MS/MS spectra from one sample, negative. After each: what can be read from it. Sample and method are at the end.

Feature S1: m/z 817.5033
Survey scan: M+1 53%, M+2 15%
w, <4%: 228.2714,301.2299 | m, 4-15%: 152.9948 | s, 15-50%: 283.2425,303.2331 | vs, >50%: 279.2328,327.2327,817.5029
Lipid: PG 40:8 (C46H75O10P, [M-H]-). Sum composition; the individual chains are not resolved. Elutes at 6.2 min. CE 25.
Peaks:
  152.9948: C3H6O5P-
  279.2328: C18H31O2-
  283.2425: C21H31-
  303.2331: C20H31O2-
  327.2327: C22H31O2-
  817.5029: precursor

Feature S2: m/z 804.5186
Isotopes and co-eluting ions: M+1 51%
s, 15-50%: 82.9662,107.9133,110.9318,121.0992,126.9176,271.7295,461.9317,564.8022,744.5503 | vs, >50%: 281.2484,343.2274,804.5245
No annotation. Elutes at 6.0 min. CE 25.

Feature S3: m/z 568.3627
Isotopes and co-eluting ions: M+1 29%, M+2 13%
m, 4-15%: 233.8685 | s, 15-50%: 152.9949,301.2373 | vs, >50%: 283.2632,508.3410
Level 3: LPC 18:0 | C26H54NO7P | [M+HCOO]-. Elutes at 5.8 min. CE 25.
Peaks:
  152.9949: C3H6O5P-
  283.2632: C18H35O2-
  301.2373: C17H33O4-
  508.3410: C25H51NO7P-

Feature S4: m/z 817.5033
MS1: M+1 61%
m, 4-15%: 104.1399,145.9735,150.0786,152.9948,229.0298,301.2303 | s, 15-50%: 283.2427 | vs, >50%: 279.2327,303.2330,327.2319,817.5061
Lipid: PG 40:8 (C46H75O10P, [M-H]-). Only the total of carbons and double bonds is known. Elutes at 6.3 min. CE 25.
Peaks:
  152.9948: C3H6O5P-
  279.2327: C18H31O2-
  283.2427: C21H31-
  303.2330: C20H31O2-
  327.2319: C22H31O2-
  817.5061: precursor

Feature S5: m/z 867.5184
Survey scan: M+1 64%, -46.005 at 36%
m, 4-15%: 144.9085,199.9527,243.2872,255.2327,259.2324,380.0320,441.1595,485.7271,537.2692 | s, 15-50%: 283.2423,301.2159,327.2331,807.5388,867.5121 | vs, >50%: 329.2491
Composition C50H76O10P-; not identified further. Elutes at 6.0 min. CE 25.
Peaks:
  255.2327: C16H31O2-
  283.2423: C21H31-
  327.2331: C22H31O2-
  329.2491: C22H33O2-
  867.5121: precursor

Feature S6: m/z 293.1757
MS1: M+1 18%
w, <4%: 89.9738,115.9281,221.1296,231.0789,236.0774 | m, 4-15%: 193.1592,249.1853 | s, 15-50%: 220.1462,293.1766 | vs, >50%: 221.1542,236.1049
Composition C17H25O4-; not identified further. Elutes at 6.3 min. CE 25.
Peaks:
  193.1592: C13H21O-
  220.1462: C14H20O2-•
  221.1542: C14H21O2-
  236.1049: C13H16O4-•
  249.1853: C16H25O2-
  293.1766: precursor

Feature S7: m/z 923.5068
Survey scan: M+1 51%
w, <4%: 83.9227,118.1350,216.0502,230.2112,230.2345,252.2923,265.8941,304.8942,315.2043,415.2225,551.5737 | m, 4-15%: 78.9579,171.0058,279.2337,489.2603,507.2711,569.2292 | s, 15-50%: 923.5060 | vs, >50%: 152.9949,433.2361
Lipid *OCC(O)COP(=O)(O)OCC(O)COP(=O)(O)OCC(O)CO* with * = 2 chains, 36:4 in total (C45H82O15P2, [M-H]-), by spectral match. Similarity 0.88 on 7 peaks. Elutes at 6.1 min. CE 25.
Peaks:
  152.9949: C3H6O5P-
  171.0058: C3H8O6P-
  433.2361: C21H38O7P-
  507.2711: C24H44O9P-
  923.5060: precursor

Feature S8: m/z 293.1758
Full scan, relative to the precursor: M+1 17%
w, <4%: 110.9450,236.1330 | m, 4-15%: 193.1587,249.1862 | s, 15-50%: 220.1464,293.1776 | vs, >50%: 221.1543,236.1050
Composition C17H25O4-; not identified further. Elutes at 6.0 min. CE 25.
Peaks:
  193.1587: C13H21O-
  220.1464: C14H20O2-•
  221.1543: C14H21O2-
  236.1050: C13H16O4-•
  249.1862: C16H25O2-
  293.1776: precursor

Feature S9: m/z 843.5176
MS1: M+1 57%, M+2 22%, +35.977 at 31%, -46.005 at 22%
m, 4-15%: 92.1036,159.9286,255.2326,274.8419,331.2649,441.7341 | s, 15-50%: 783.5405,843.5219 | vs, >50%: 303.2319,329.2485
Composition C48H76O10P-; not identified further. Likely class: Glycerophospholipids. Elutes at 6.2 min. CE 25.
Peaks:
  255.2326: C16H31O2-
  303.2319: C20H31O2-
  329.2485: C22H33O2-
  331.2649: C22H35O2-
  843.5219: precursor

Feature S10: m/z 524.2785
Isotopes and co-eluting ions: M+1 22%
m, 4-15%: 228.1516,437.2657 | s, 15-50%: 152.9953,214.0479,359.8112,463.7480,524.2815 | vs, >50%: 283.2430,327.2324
lysophosphatidylethanolamine; LPE 22:6; C27H44NO7P; [M-H]-. Elutes at 5.7 min. CE 25.
Peaks:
  152.9953: C3H6O5P-
  214.0479: C5H13NO6P-
  283.2430: C21H31-
  327.2324: C22H31O2-
  524.2815: precursor

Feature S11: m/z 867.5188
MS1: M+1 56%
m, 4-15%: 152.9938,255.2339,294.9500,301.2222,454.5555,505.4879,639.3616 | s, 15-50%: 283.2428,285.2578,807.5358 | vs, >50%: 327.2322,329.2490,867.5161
Ion C50H76O10P-, likely [M-H]- of C50H77O10P; structure open. Likely class: Glycerophospholipids. Elutes at 6.3 min. CE 25.
Peaks:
  283.2428: C21H31-
  285.2578: C21H33-
  327.2322: C22H31O2-
  329.2490: C22H33O2-
  867.5161: precursor

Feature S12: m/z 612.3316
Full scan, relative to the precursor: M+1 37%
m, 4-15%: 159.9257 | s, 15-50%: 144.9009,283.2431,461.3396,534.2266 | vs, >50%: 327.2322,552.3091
Lipid: LPC 22:6 (C30H50NO7P, [M+HCOO]-). The chain is known only by its carbons and double bonds. Elutes at 6.2 min. CE 25.
Peaks:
  283.2431: C21H31-
  327.2322: C22H31O2-
  552.3091: C29H47NO7P-

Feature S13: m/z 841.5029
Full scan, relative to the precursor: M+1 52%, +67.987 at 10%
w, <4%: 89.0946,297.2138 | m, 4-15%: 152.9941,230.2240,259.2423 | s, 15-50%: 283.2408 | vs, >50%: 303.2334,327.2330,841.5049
Ion C48H74O10P-, likely [M-H]- of C48H75O10P; structure open. Likely class: Glycerophospholipids. Elutes at 6.0 min. CE 25.
Peaks:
  259.2423: C19H31-
  303.2334: C20H31O2-
  327.2330: C22H31O2-
  841.5049: precursor

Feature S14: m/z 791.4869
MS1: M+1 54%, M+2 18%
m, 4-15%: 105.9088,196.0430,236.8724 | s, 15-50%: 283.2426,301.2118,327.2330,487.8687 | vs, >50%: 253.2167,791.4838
Ion C44H72O10P-, likely [M-H]- of C44H73O10P; structure open. Elutes at 5.8 min. CE 25.
Peaks:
  253.2167: C16H29O2-
  283.2426: C21H31-
  327.2330: C22H31O2-
  791.4838: precursor

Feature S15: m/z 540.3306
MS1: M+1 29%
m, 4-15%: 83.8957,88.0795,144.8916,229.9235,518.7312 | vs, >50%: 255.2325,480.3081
Level 3: LPC 16:0 | C24H50NO7P | [M+HCOO]-. Branching and the place of the chain on the backbone are not determined. Elutes at 5.7 min. CE 25.
Peaks:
  255.2325: C16H31O2-
  480.3081: C23H47NO7P-

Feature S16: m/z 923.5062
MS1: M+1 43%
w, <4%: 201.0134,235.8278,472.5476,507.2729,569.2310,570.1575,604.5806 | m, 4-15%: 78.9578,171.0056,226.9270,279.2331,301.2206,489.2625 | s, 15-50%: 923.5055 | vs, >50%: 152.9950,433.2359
[M-H]- of *OCC(O)COP(=O)(O)OCC(O)COP(=O)(O)OCC(O)CO* with * = 2 chains, 36:4 in total, C45H82O15P2; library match, given at the level the spectrum supports. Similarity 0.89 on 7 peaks. Elutes at 6.0 min. CE 25.
Peaks:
  152.9950: C3H6O5P-
  171.0056: C3H8O6P-
  279.2331: C18H31O2-
  433.2359: C21H38O7P-
  489.2625: C24H42O8P-
  507.2729: C24H44O9P-
  923.5055: precursor

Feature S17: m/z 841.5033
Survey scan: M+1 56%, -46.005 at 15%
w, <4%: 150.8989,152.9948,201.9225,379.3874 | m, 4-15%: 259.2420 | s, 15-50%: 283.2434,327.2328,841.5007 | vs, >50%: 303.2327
Fragments are those of a phosphatidylglycerol (or its isomer BMP). Mass fits PG 20:4_22:6, C48H75O10P, as [M-H]-. Elutes at 5.8 min. CE 25.
Peaks:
  259.2420: C19H31-
  283.2434: C21H31-
  303.2327: C20H31O2-
  327.2328: C22H31O2-
  841.5007: precursor

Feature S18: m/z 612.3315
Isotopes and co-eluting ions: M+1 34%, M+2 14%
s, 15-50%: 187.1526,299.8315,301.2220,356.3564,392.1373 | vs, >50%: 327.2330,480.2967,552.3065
LPC 22:6, C30H50NO7P, [M+HCOO]-; lysophosphatidylcholine by its class-specific fragments. Elutes at 5.8 min. CE 25.
Peaks:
  327.2330: C22H31O2-

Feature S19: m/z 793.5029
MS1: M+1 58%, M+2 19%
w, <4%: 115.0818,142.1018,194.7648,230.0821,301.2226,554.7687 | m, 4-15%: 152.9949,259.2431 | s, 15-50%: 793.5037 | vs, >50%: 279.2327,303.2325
Lipid: PG 18:2_20:4 (C44H75O10P, [M-H]-). Double-bond positions are not determined. Elutes at 6.2 min. CE 25.
Peaks:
  152.9949: C3H6O5P-
  259.2431: C19H31-
  279.2327: C18H31O2-
  303.2325: C20H31O2-
  793.5037: precursor

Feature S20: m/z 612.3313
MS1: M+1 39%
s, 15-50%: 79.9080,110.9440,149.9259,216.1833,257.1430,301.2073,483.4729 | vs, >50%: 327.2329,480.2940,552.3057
LPC 22:6, C30H50NO7P, [M+HCOO]-; lysophosphatidylcholine by its class-specific fragments. Double-bond position and branching are not determined. Elutes at 6.0 min. CE 25.
Peaks:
  327.2329: C22H31O2-

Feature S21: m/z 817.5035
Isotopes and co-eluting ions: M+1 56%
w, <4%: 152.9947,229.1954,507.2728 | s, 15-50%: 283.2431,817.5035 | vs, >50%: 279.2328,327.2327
Level 3: PG 18:2_22:6 | C46H75O10P | [M-H]-. Double-bond positions are not determined. Elutes at 5.9 min. CE 25.
Peaks:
  279.2328: C18H31O2-
  283.2431: C21H31-
  327.2327: C22H31O2-
  817.5035: precursor

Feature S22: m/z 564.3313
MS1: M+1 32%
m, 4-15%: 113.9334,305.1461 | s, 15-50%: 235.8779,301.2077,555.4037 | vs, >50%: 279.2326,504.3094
Lipid: LPC 18:2 (C26H50NO7P, [M+HCOO]-). Double-bond position and branching are not determined. Elutes at 6.1 min. CE 25.
Peaks:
  279.2326: C18H31O2-
  504.3094: C25H47NO7P-

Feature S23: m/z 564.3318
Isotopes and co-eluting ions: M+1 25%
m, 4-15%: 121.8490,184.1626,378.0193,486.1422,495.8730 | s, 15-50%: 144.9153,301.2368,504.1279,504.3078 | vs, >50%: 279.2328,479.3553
LPC 18:2, C26H50NO7P, [M+HCOO]-; lysophosphatidylcholine by its class-specific fragments. The chain is known only by its carbons and double bonds. Elutes at 5.8 min. CE 25.
Peaks:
  279.2328: C18H31O2-
  504.3078: C25H47NO7P-

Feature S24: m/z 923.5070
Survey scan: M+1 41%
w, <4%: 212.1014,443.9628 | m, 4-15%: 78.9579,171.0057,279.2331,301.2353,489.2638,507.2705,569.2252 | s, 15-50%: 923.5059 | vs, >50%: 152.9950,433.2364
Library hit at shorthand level: *OCC(O)COP(=O)(O)OCC(O)COP(=O)(O)OCC(O)CO* with * = 2 chains, 36:4 in total | C45H82O15P2 | [M-H]-. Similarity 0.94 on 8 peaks. Elutes at 5.9 min. CE 25.
Peaks:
  152.9950: C3H6O5P-
  171.0057: C3H8O6P-
  279.2331: C18H31O2-
  433.2364: C21H38O7P-
  489.2638: C31H37O5-
  923.5059: precursor

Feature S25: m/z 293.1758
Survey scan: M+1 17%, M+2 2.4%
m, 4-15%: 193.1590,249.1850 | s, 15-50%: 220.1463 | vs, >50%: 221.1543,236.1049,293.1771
Ion C17H25O4-, likely [M-H]- of C17H26O4; structure open. Elutes at 6.1 min. CE 25.
Candidates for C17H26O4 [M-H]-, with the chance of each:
  CC(C)(C)C1=CC(O)(CCC(=O)O)C=C(C(C)(C)C)C1=O (0.37)
  CCOC(=O)C1=CC(O)(C(C)(C)C)C(=O)C(C(C)(C)C)=C1 (0.04)
  (3,5-ditert-butyl-4-hydroxyphenyl) 3-hydroxypropanoate, CC(C)(C)c1cc(OC(=O)CCO)cc(C(C)(C)C)c1O (0.04)
  something else (0.55)
Peaks:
  193.1590: C13H21O-
  220.1463: C14H20O2-•
  221.1543: C14H21O2-
  236.1049: C13H16O4-•
  249.1850: C16H25O2-
  293.1771: precursor

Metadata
Source: Mus musculus
Acquired on: Thermo Q Exactive Plus Orbitrap
Method: negative mode, reversed phase C18
Time: 3 h NAC
Genotype: wild type
Treatment: 24 h fasting then N-acetylcysteine
Material: liver
Run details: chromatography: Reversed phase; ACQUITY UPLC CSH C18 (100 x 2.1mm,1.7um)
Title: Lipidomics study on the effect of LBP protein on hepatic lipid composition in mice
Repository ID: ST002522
